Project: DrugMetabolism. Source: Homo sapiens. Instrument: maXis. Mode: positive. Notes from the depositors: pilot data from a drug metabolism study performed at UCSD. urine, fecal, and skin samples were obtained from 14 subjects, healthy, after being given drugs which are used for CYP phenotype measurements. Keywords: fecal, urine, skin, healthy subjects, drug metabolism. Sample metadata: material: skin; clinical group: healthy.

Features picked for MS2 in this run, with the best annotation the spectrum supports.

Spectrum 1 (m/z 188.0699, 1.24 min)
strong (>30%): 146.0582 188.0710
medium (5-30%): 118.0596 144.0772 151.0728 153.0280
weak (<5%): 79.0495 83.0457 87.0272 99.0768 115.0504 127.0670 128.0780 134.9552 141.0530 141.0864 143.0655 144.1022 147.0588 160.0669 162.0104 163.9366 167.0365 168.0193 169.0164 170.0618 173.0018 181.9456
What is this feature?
Composition C11H10NO2+; not identified further. Confidence 0.98.
Peaks:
  146.0582 C9H8NO+
  188.0710 C11H10NO2+ precursor

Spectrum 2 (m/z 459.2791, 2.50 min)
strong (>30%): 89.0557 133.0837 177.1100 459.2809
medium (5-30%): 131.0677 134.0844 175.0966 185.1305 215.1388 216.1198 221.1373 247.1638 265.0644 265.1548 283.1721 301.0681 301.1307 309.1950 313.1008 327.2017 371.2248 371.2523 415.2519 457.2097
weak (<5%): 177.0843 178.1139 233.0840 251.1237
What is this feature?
Best structure, with high confidence: decaethylene glycol, OCCOCCOCCOCCOCCOCCOCCOCCOCCOCCO (C20H42O11, [M+H]+). Class: Organooxygen compounds. Confidence 0.90.
Peaks:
  133.0837 C6H13O3+ (piece *CCOCCOCCO)
  175.0966 C8H15O4+
  177.1100 C8H17O4+ (piece *CCOCCOCCOCCO)
  185.1305 C14H17+
  221.1373 C10H21O5+ (piece *CCOCCOCCOCCOCCO)
  283.1721 C12H27O7+ (piece *OCCOCCOCCOCCOCCOCCO)
  327.2017 C14H31O8+ (piece *OCCOCCOCCOCCOCCOCCOCCO)
  371.2248 C16H35O9+ (piece *OCCOCCOCCOCCOCCOCCOCCOCCO)
  415.2519 C18H39O10+
  459.2809 C20H43O11+ precursor
Structure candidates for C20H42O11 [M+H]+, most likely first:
  0.90 decaethylene glycol, OCCOCCOCCOCCOCCOCCOCCOCCOCCOCCO
  0.10 something else

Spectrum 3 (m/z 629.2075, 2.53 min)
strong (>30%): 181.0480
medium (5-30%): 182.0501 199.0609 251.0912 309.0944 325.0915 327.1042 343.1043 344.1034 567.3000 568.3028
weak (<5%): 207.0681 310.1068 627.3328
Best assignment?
C28H37O16+; most likely C28H36O16 as [M+H]+. No structure assigned. Class: Tannins. Confidence 0.93.
Peaks:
  181.0480 C9H9O4+
  199.0609 C9H11O5+
  251.0912 C13H15O5+
  309.0944 C15H17O7+
  325.0915 C15H17O8+
  327.1042 C15H19O8+
  343.1043 C15H19O9+

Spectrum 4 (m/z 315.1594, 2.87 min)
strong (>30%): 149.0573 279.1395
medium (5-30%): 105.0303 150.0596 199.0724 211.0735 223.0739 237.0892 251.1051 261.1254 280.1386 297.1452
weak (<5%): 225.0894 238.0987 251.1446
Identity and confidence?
Composition C19H23O4+; not identified further. Confidence 0.98.
Peaks:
  149.0573 C9H9O2+
  199.0724 C13H11O2+
  211.0735 C14H11O2+
  225.0894 C15H13O2+
  237.0892 C16H13O2+
  251.1051 C17H15O2+
  251.1446 C18H19O+
  261.1254 C19H17O+
  279.1395 C19H19O2+
  297.1452 C19H21O3+

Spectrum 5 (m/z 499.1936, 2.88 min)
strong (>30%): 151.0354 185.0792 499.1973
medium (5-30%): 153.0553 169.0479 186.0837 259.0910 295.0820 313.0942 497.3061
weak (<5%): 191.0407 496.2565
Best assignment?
C25H32NaO9+; most likely C25H32O9 as [M+Na]+. No structure assigned. Another ion of the same compound would help confirm this. Confidence 0.93.
Peaks:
  151.0354 C6H8NaO3+
  153.0553 C8H9O3+
  259.0910 C13H16NaO4+
  295.0820 C14H15O7+
  499.1973 C25H32NaO9+ precursor

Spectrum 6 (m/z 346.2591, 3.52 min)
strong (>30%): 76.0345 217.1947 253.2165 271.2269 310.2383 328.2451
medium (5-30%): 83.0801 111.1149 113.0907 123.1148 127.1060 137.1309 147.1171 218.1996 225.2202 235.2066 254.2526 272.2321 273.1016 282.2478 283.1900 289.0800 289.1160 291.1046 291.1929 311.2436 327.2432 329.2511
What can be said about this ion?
C18H36NO5+; most likely C18H35NO5 as [M+H]+. No structure assigned. Class: Carboxylic acids and derivatives. Confidence 0.93.
Peaks:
  111.1149 C8H15+
  123.1148 C9H15+
  137.1309 C10H17+
  147.1171 C11H15+
  217.1947 C16H25+
  225.2202 C15H29O+
  235.2066 C16H27O+
  253.2165 C16H29O2+
  271.2269 C16H31O3+
  283.1900 C16H27O4+
  310.2383 C18H32NO3+
  328.2451 C18H34NO4+
Structure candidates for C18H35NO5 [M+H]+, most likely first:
  0.06 O=C(O)CNC(=O)C(O)CCCCCCCCCCCCCCO (in silico)
  0.04 CCCCCCCCCCCCCC(O)C(O)C(=O)NCC(=O)O (in silico)
  0.04 O=C(O)CNC(=O)CCCCCCCCC(O)CCCCCCO (in silico)
  0.86 something else

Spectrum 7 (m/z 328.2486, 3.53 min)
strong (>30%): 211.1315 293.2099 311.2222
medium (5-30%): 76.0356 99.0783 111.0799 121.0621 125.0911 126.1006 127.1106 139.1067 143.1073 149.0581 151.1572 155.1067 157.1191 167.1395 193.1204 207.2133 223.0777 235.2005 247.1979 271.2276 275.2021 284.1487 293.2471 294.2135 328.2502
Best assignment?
Composition C18H34NO4+; not identified further. Confidence 0.92.
Peaks:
  111.0799 C7H11O+
  127.1106 C8H15O+
  143.1073 C8H15O2+
  149.0581 C9H9O2+
  155.1067 C9H15O2+
  211.1315 C12H19O3+
  271.2276 C16H31O3+
  275.2021 C18H27O2+
  293.2099 C18H29O3+
  311.2222 C18H31O4+
  328.2502 C18H34NO4+ precursor
Structure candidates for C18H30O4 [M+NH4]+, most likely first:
  0.14 6-decyl-3-(1-hydroxypropylidene)oxane-2,4-dione, CCCCCCCCCCC1CC(=O)C(=C(O)CC)C(=O)O1
  0.13 5-hydroxy-2-(1-hydroxydodecylidene)cyclohexane-1,3-dione, CCCCCCCCCCCC(O)=C1C(=O)CC(O)CC1=O
  0.08 Plymuthipyranone B, CCCCCCCCCC1CC(=O)C(=C(O)CCC)C(=O)O1
  0.65 something else

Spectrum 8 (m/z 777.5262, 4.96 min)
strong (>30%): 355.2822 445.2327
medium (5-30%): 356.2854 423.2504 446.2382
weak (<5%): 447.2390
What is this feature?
Not annotated.

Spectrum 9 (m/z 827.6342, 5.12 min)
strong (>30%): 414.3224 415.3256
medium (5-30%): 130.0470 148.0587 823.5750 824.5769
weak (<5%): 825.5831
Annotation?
Composition C46H87N2O10+; not identified further. Class: Carboxylic acids and derivatives. Confidence 0.98.
Peaks:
  148.0587 C5H10NO4+

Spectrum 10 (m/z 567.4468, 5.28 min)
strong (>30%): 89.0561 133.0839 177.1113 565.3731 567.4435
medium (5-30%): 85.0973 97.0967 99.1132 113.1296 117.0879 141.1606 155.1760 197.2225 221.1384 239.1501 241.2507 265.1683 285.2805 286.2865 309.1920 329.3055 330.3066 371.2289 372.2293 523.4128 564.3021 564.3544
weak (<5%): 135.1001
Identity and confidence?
C30H63O9+; most likely C30H62O9 as [M+H]+. No structure assigned. Class: Organooxygen compounds. Confidence 0.94.
Peaks:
  133.0839 C6H13O3+
  135.1001 C6H15O3+
  177.1113 C8H17O4+
  221.1384 C10H21O5+
  239.1501 C10H23O6+
  241.2507 C16H33O+
  285.2805 C18H37O2+
  309.1920 C14H29O7+
  329.3055 C20H41O3+
  371.2289 C16H35O9+
  523.4128 C28H59O8+
  567.4435 C30H63O9+ precursor
Structure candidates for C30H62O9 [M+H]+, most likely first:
  0.49 CCCCCCCCCCCCCCOCCOCCOCCOCCOCCOCCOCCOCCO
  0.51 something else

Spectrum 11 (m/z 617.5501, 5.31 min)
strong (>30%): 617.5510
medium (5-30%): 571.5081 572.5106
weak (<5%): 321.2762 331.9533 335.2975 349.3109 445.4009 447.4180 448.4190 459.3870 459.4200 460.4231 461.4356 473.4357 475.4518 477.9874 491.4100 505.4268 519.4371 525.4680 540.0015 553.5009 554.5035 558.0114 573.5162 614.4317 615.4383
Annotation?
Composition C40H73O4+; not identified further. Class: Fatty Acyls. Confidence 0.94.
Peaks:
  321.2762 C21H37O2+
  349.3109 C23H41O2+
  445.4009 C30H53O2+
  447.4180 C30H55O2+
  459.4200 C31H55O2+
  461.4356 C31H57O2+
  473.4357 C32H57O2+
  475.4518 C32H59O2+
  491.4100 C31H55O4+
  505.4268 C32H57O4+
  519.4371 C33H59O4+
  553.5009 C38H65O2+
  571.5081 C38H67O3+
  617.5510 C40H73O4+ precursor

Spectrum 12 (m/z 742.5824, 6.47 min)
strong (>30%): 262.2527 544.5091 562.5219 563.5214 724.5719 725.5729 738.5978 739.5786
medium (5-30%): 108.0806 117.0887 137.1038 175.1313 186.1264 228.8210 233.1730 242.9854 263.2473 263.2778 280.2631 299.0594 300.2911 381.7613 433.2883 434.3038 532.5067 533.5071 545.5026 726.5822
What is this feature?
C42H80NO9+; most likely C42H79NO9 as [M+H]+. No structure assigned. Class: Sphingolipids. Confidence 0.90.
Peaks:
  108.0806 C7H10N+
  175.1313 C9H19O3+
  186.1264 C13H16N+
  233.1730 C12H25O4+
  262.2527 C18H32N+
  280.2631 C18H34NO+
  300.2911 C18H38NO2+
  532.5067 C35H66NO2+
  533.5071 C39H65+
  544.5091 C36H66NO2+
  545.5026 C40H65+
  562.5219 C36H68NO3+
  563.5214 C40H67O+
  724.5719 C42H78NO8+
